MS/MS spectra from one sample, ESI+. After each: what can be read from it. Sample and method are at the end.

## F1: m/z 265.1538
265.154 100 precursor
72.081 59 C4H10N+
85.029 27 C4H5O2+
219.149 26 C13H19N2O+ (CH2O2 lost)
177.091 13 C11H13O2+ (C3H8N2O lost)
114.091 6 C6H12NO+
90.948 6
230.764 6
120.080 6 C8H10N+
104.905 6
161.998 5
138.151 5
82.981 5
64.061 5
74.097 5 C4H12N+
Result: Likely formula C14H20N2O3 ([M+H]+, ion C14H21N2O3+). Confidence 0.81. Retention 193 s.
Candidates for C14H20N2O3 [M+H]+, with the chance of each: Valylphenylalanine, CC(C)C(N)C(=O)NC(Cc1ccccc1)C(=O)O (10%); CC(C)C(NC(=O)CNCc1ccccc1)C(=O)O (6%); something else (84%)

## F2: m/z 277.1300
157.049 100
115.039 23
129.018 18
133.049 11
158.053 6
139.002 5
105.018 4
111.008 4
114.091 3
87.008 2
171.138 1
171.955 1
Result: Unknown. Retention 315 s.

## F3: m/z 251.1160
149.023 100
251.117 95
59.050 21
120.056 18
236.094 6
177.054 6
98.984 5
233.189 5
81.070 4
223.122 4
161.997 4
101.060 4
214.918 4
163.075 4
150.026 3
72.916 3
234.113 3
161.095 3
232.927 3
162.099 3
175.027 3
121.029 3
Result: Not annotated. Retention 332 s.

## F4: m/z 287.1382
229.097 100 C13H13N2O2+ (C3H6O lost)
119.086 18 C9H11+
69.071 17 C5H9+
111.117 13 C8H15+
230.101 8
98.984 3
95.049 3
135.080 3
107.050 2
160.976 2
125.000 2
200.064 2
269.129 2
276.898 2
113.965 1
Result: Ion formula probably C16H19N2O3+. Another ion of the same compound would help confirm this. Confidence 0.71. Retention 392 s.

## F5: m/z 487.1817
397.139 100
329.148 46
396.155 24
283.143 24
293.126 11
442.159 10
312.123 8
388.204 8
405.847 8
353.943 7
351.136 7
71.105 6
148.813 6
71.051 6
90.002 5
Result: Unknown. Retention 396 s.

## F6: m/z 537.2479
269.128 100 C16H17N2O2+
251.117 49 C16H15N2O+
299.063 12
270.132 10
196.100 7
223.124 7 C15H15N2+
149.045 4
300.062 4
130.065 4
252.120 3
236.095 3
281.050 3
238.086 3
282.052 2
140.070 2
400.027 2
349.215 2
344.977 2
216.837 2
176.060 2
239.094 2
116.138 2
Result: The ion is C32H33N4O4+. Confidence 0.96. Retention 397 s.

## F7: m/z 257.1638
208.111 100 C15H14N+ (CH7NO lost)
240.102 18
222.091 15
156.080 15 C11H10N+
257.166 14 precursor
163.075 7
194.097 6 C14H12N+ (C2H9NO lost)
209.115 6
239.154 6 C16H19N2+ (H2O lost)
183.093 6
168.081 6 C12H10N+ (C4H11NO lost)
196.112 4 C14H14N+ (C2H7NO lost)
154.066 4 C11H8N+
104.107 4 C5H14NO+
225.112 3
212.105 3
226.122 3
105.034 3
193.089 3
99.940 3
105.889 3
Result: Likely formula C16H20N2O ([M+H]+, ion C16H21N2O+). Class: Ergoline and derivatives. Confidence 1.00. Retention 416 s.
Candidates for C16H20N2O [M+H]+, with the chance of each: Chanoclavine-I, CNC1Cc2c[nH]c3cccc(c23)C1C=C(C)CO (45%); Paliclavine, C=C(C)C(O)C1c2cccc3[nH]cc(c23)CC1NC (13%); Fumigaclavine B, CC1CN(C)C2Cc3c[nH]c4cccc(c34)C2C1O (8%); something else (34%)

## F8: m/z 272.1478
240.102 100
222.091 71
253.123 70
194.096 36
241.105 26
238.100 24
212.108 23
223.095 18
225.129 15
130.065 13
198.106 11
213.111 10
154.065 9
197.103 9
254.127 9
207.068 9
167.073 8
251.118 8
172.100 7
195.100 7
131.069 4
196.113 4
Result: No annotation. Retention 417 s.

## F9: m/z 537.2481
269.128 100 C16H17N2O2+
251.117 46 C16H15N2O+
270.130 11
223.122 7 C15H15N2+
196.099 6
130.065 6 C9H8N+
236.094 5
238.086 5 C15H12NO2+
183.091 5 C12H11N2+
140.071 4
252.121 3
299.062 3
210.091 3
194.096 1
149.045 1
300.062 1
Result: The ion is C32H33N4O4+. Confidence 0.96. Retention 419 s.

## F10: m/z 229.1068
169.085 100 C9H13O3+ (C2H4O2 lost)
155.070 72 C8H11O3+ (C3H6O2 lost)
137.059 22 C8H9O2+ (C3H8O3 lost)
165.091 21 C10H13O2+ (CH2O2 + H2O lost)
211.096 17 C11H15O4+ (H2O lost)
108.044 17
81.070 14 C6H9+
151.075 14 C9H11O2+ (C2H6O3 lost)
95.086 14 C7H11+
109.065 14 C7H9O+
149.059 13 C9H9O2+ (C2H8O3 lost)
139.075 11 C8H11O2+ (C3H6O3 lost)
123.080 10 C8H11O+
133.065 10 C9H9O+ (C2H8O4 lost)
147.080 9 C10H11O+ (CH6O4 lost)
113.964 6
155.034 5 C7H7O4+ (C4H10O lost)
141.091 5 C8H13O2+ (C3H4O3 lost)
170.089 5
127.032 5
111.044 4 C6H7O2+
105.070 4 C8H9+
Result: Likely formula C11H16O5 ([M+H]+, ion C11H17O5+). Confidence 0.94. Retention 439 s.

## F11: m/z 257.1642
239.153 100 C16H19N2+ (H2O lost)
208.111 42 C15H14N+ (CH7NO lost)
183.091 31 C12H11N2+ (C4H10O lost)
137.060 23
198.128 19 C14H16N+ (C2H5NO lost)
163.076 18
210.128 13 C15H16N+ (CH5NO lost)
240.157 8
196.112 8 C14H14N+ (C2H7NO lost)
133.064 8 C9H9O+
165.091 6
86.097 5 C5H12N+
239.175 5
168.081 4 C12H10N+ (C4H11NO lost)
105.034 4 C7H5O+
182.097 4
119.086 4
240.102 4
125.096 4
130.066 3
154.852 3
98.957 3
Result: Likely formula C16H20N2O ([M+H]+, ion C16H21N2O+). Confidence 0.99. Retention 442 s.

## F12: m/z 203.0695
203.070 100 precursor
185.059 90 C12H9O2+ (H2O lost)
129.070 62 C10H9+ (C2H2O3 lost)
157.065 61 C11H9O+ (CH2O2 lost)
175.075 39 C11H11O2+ (CO lost)
121.065 21 C8H9O+ (C4H2O2 lost)
84.960 18
133.028 17 C8H5O2+ (C4H6O lost)
157.050 15
161.012 14
129.018 10
133.049 10
128.062 10 C10H8+•
107.086 10
167.033 10
131.085 6 C10H11+ (C2O3 lost)
121.101 6
105.019 6
167.107 6
85.029 5 C4H5O2+
115.039 5 C5H7O3+ (C7H4 lost)
151.075 4
Result: The ion is C12H11O3+. Confidence 1.00. Retention 449 s.

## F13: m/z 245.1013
171.028 100 C7H7O5+ (C4H10O lost)
227.091 79 C11H15O5+ (H2O lost)
153.018 71
167.070 58 C9H11O3+ (C2H6O3 lost)
209.080 57 C11H13O4+ (2 H2O lost)
169.086 51 C9H13O3+ (C2H4O3 lost)
181.086 44 C10H13O3+ (CH2O2 + H2O lost)
163.075 44 C10H11O2+ (CH6O4 lost)
191.071 35 C11H11O3+ (3 H2O lost)
141.091 34 C8H13O2+
121.065 28 C8H9O+
155.070 26 C8H11O3+ (C3H6O3 lost)
137.096 17 C9H13O+
95.086 13 C7H11+
109.065 11 C7H9O+
123.081 10 C8H11O+
211.097 10
159.029 10 C6H7O5+ (C5H10O lost)
109.101 9 C8H13+
147.023 8
149.059 8 C9H9O2+ (C2H8O4 lost)
151.075 8 C9H11O2+ (C2H6O4 lost)
Result: Likely formula C11H16O6 ([M+H]+, ion C11H17O6+). Confidence 0.94. Retention 449 s.
Candidates for C11H16O6 [M+H]+, with the chance of each: CC(C)=CCC1(O)C(=O)OC2C(O)COC21O (8%); CC1(C)CC(=O)C2=C(O1)C(O)C(O)C(O)C2O (5%); something else (87%)

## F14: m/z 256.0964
168.080 100 C12H10N+ (C3H4O3 lost)
154.065 88 C11H8N+
196.075 69 C13H10NO+ (C2H4O2 lost)
239.153 68
155.073 44 C11H9N+•
163.075 39 C10H11O2+ (C5H3NO lost)
208.112 26
238.086 26 C15H12NO2+ (H2O lost)
222.116 23
170.060 19 C11H8NO+ (C4H6O2 lost)
170.096 10 C12H12N+ (C3H2O3 lost)
167.072 9
221.106 9
228.064 9 C13H10NO3+ (C2H4 lost)
183.091 9
105.034 8 C7H5O+
210.091 8 C14H12NO+ (CH2O2 lost)
86.097 8
220.077 8 C15H10NO+ (2 H2O lost)
194.097 7 C14H12N+ (CH2O3 lost)
81.070 7 C6H9+
215.032 7
Result: The ion is C15H14NO3+. Confidence 0.96. Retention 452 s.

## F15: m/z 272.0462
272.047 100 precursor
244.052 62 C14H11ClNO+ (CO lost)
237.078 18 C15H11NO2+•
226.041 8 C14H9ClN+ (CH2O2 lost)
228.057 7 C14H11ClN+ (CO2 lost)
216.057 6 C13H11ClN+ (C2O2 lost)
245.055 4
216.021 4 C12H7ClNO+ (C3H4O lost)
227.049 4
201.033 4
193.088 3
236.093 3
236.070 3 C15H10NO2+ (HCl lost)
192.081 3 C14H10N+ (CHClO2 lost)
202.041 2
257.028 2
188.025 2
209.083 2
191.072 2
238.081 1
235.086 1
215.049 1
Result: Likely formula C15H10ClNO2 ([M+H]+, ion C15H11ClNO2+). Confidence 0.84. Retention 455 s.

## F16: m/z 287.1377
229.096 100 C13H13N2O2+ (C3H6O lost)
200.106 43 C13H14NO+ (C3H5NO2 lost)
250.109 40 C16H14N2O+•
182.096 32 C13H12N+
183.090 23
256.096 18 C15H14NO3+ (CH5N lost)
223.122 18 C15H15N2+ (CH2O2 + H2O lost)
168.080 18 C12H10N+
214.122 16 C14H16NO+ (C2H3NO2 lost)
251.113 13
119.049 11 C8H7O+
230.100 9
154.065 9 C11H8N+
185.107 7 C12H13N2+
85.029 7 C4H5O2+
69.070 7 C5H9+
249.101 7
88.040 7 C3H6NO2+
119.085 7 C9H11+
196.075 7 C13H10NO+ (C3H9NO2 lost)
111.117 7 C8H15+
272.051 7
Result: Likely formula C16H18N2O3 ([M+H]+, ion C16H19N2O3+). Confidence 0.98. Retention 459 s.

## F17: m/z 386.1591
195.029 100 C9H7O5+
96.045 80 C5H6NO+
167.033 52 C8H7O4+
81.070 40 C6H9+
386.161 25 precursor
99.081 17 C6H11O+
193.050 7 C10H9O4+
55.055 5 C4H7+
227.106 4
315.165 3
168.037 3
70.065 3
151.040 3
81.006 3
79.055 2
Result: Likely formula C21H23NO6 ([M+H]+, ion C21H24NO6+). Confidence 0.86. Retention 460 s.

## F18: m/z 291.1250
242.072 100 C15H13ClN+ (CH7NO lost)
202.041 71 C12H9ClN+ (C4H11NO lost)
203.070 71
273.115 61 C16H18ClN2+ (H2O lost)
217.052 33 C12H10ClN2+ (C4H10O lost)
190.041 22 C11H9ClN+
273.075 21
232.088 20 C14H15ClN+ (C2H5NO lost)
273.040 19
207.104 19 C15H13N+•
291.124 18 precursor
260.084 13 C15H15ClNO+ (CH5N lost)
109.101 12 C8H13+
244.089 10 C15H15ClN+ (CH5NO lost)
188.027 9 C11H7ClN+
207.065 6
243.076 5
189.054 5
206.097 5
219.068 5 C12H12ClN2+ (C4H8O lost)
139.039 5
123.044 5
Result: Likely formula C16H19ClN2O ([M+H]+, ion C16H20ClN2O+). Confidence 0.90. Retention 465 s.
Candidates for C16H19ClN2O [M+H]+, with the chance of each: carbinoxamine, CN(C)CCOC(c1ccc(Cl)cc1)c1ccccn1 (35%); something else (65%)

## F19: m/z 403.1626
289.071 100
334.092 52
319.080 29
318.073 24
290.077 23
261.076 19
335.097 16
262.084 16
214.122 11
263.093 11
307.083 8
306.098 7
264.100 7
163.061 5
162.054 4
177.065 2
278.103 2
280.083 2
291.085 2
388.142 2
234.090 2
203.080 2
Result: Not annotated. Retention 466 s.

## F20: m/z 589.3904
86.097 100 C5H12N+
271.201 77 C14H27N2O3+
270.217 30 C14H28N3O2+
254.174 24 C14H24NO3+
284.160 19 C13H22N3O4+
184.169 15 C11H22NO+
174.185 12 C10H24NO+
171.076 11 C7H11N2O3+
288.227 11 C14H30N3O3+
156.175 10 C10H22N+
143.081 9 C6H11N2O2+
189.087 9 C7H13N2O4+
384.282 8 C15H38N5O6+
161.092 8 C6H13N2O3+
272.203 8
69.070 7 C5H9+
187.144 5 C9H19N2O2+
383.301 5 C20H39N4O3+
116.070 5 C5H10NO2+
228.134 5 C10H18N3O3+
253.191 5 C14H25N2O2+
87.056 4 C3H7N2O+
Result: Likely formula C27H52N6O8 ([M+H]+, ion C27H53N6O8+). Confidence 0.90. Retention 467 s.

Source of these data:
The study covers: Bacteria, Fungi
Mass spectrometer: Q Exactive Plus
Setting: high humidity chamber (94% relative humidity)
Material: building material coupon swab
Title: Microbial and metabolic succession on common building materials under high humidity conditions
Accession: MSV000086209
